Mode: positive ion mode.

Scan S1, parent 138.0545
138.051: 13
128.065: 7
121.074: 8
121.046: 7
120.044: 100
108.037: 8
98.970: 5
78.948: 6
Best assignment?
Composition C7H8NO2+; not identified further. Retention time: 112 s.

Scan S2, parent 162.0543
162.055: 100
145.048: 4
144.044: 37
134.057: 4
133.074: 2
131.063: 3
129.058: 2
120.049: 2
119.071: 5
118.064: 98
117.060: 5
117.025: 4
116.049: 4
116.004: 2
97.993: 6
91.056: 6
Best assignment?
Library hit: Indole-3-carboxylic acid; C9H7NO2; [M+H]+; O=C(O)c1c[nH]c2ccccc12. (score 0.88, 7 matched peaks). Retention time: 156 s.

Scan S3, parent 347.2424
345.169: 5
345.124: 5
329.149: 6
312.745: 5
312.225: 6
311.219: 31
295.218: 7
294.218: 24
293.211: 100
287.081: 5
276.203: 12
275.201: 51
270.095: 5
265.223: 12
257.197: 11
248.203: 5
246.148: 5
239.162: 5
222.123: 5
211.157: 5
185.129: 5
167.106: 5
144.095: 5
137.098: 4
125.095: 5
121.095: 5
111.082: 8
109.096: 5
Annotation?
Fragment formulas: 293.211 C18H29O3+, 275.201 C18H27O2+. Likely formula C18H34O6 ([M+H]+, ion C18H35O6+). Retention time: 184 s.
Ranked candidates for C18H34O6 [M+H]+: Phloionic acid, O=C(O)CCCCCCCC(O)C(O)CCCCCCCC(=O)O: 43%; not listed: 57%

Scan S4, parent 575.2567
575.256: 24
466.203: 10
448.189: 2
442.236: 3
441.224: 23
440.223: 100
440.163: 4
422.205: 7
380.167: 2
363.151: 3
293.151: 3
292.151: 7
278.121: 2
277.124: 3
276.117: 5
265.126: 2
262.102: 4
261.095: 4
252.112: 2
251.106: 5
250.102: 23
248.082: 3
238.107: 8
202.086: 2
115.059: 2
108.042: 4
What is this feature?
Tentative: para-Hydroxyatorvastatin (C33H35FN2O6, [M+H]+), CC(C)c1c(C(=O)Nc2ccc(O)cc2)c(-c2ccccc2)c(-c2ccc(F)cc2)n1CCC(O)CC(O)CC(=O)O, or a close isomer. Alternative with the same formula: ortho-Hydroxyatorvastatin (CC(C)c1c(C(=O)Nc2ccccc2O)c(-c2ccccc2)c(-c2ccc(F)cc2)n1CCC(O)CC(O)CC(=O)O). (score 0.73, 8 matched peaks). Retention time: 200 s.

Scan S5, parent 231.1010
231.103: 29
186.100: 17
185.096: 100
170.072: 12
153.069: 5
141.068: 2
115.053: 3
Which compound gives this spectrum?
Fragment formulas: 185.096 C13H13O+, 153.069 C12H9+. Likely formula C14H14O3 ([M+H]+, ion C14H15O3+). Retention time: 205 s.

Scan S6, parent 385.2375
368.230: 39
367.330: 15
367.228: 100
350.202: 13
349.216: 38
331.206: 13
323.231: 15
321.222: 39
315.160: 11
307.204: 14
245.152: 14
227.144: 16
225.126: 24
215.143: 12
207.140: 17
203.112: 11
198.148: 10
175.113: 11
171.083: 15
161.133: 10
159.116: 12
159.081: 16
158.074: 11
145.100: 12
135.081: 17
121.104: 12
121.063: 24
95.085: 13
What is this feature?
Composition C24H33O4+; not identified further. Retention time: 209 s.

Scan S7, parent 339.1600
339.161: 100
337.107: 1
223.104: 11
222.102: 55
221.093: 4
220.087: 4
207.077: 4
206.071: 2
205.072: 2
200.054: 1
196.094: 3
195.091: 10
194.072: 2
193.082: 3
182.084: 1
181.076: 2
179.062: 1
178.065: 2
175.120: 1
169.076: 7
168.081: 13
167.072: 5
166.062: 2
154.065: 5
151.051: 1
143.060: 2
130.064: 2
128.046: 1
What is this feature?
Main product ions: 222.102 C14H12N3+, 168.081 C12H10N+. Likely formula C22H18N4 ([M+H]+, ion C22H19N4+). Class: Indoles and derivatives. Retention time: 227 s.
Ranked candidates for C22H18N4 [M+H]+: 2,5-bis(3-indolylmethyl)pyrazine, c1ccc2c(Cc3cnc(Cc4c[nH]c5ccccc45)cn3)c[nH]c2c1: 45%; not listed: 55%

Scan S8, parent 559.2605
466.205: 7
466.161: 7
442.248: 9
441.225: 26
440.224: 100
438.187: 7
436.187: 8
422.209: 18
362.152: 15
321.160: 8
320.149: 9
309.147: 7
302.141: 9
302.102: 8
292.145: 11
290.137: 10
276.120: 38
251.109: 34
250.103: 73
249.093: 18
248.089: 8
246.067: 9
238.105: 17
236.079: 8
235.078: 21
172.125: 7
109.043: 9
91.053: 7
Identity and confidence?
Main product ions: 320.149 C17H22NO5+, 250.103 C17H13FN+, 238.105 C12H16NO4+. Likely formula C33H35FN2O5 ([M+H]+, ion C33H36FN2O5+). Class: Pyrroles. Retention time: 245 s.

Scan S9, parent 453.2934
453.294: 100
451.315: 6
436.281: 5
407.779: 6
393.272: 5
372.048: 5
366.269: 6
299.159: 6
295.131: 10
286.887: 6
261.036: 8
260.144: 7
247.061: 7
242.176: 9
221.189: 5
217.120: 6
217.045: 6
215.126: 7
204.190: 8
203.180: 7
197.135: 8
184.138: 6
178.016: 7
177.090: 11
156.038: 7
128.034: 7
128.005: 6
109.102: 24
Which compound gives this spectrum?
Likely formula C22H42N2O6 ([M+Na]+, ion C22H42N2NaO6+). Class: Carboxylic acids and derivatives. Another ion of the same compound would help confirm this. Retention time: 291 s.

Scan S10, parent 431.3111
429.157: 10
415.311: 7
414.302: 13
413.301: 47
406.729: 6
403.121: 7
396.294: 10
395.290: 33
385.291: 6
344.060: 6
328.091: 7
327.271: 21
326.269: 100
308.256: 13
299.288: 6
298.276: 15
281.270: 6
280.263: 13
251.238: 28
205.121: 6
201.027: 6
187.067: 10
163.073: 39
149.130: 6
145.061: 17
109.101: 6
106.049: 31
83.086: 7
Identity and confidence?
Assigned ions: 413.301 C22H41N2O5+, 326.269 C19H36NO3+. Likely formula C22H42N2O6 ([M+H]+, ion C22H43N2O6+). Class: Carboxylic acids and derivatives. Retention time: 292 s.
Ranked candidates for C22H42N2O6 [M+H]+: N-3-hydroxy-13-methyl-hexadecanoyl glycyl-serine, CC(C)CCCCCCCCCCCC(O)CC(=O)NCC(=O)NC(CO)C(=O)O: 46%; CCCCCCCCCCCCCCC(O)CC(=O)NCC(=O)NC(CO)C(=O)O (in silico): 4%; not listed: 50%

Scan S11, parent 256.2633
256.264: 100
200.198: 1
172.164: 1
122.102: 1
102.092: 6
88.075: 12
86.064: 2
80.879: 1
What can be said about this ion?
Likely formula C16H33NO ([M+H]+, ion C16H34NO+). Retention time: 372 s.
Ranked candidates for C16H33NO [M+H]+: N-butyldodecanamide, CCCCCCCCCCCC(=O)NCCCC: 11%; Palmitamide, CCCCCCCCCCCCCCCC(N)=O: 5%; N-dodecylbutanamide, CCCCCCCCCCCCNC(=O)CCC: 5%; not listed: 79%

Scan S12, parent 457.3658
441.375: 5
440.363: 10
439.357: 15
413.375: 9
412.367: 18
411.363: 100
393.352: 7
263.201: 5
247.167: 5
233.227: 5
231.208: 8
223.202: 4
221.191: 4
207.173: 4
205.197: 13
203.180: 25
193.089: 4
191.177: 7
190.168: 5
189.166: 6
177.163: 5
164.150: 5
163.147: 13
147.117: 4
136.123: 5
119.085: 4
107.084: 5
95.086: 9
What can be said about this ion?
Composition C30H49O3+; not identified further. Retention time: 377 s.

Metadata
Species: Homo sapiens
MS platform: maXis
This injection: clinical group: healthy; material: feces; method: reverse phase C18, ESI positive, maXis II; extract: methanol-water (1:1)
Data set: twin study
Keywords: fecal, NAFLD, twins
Accession: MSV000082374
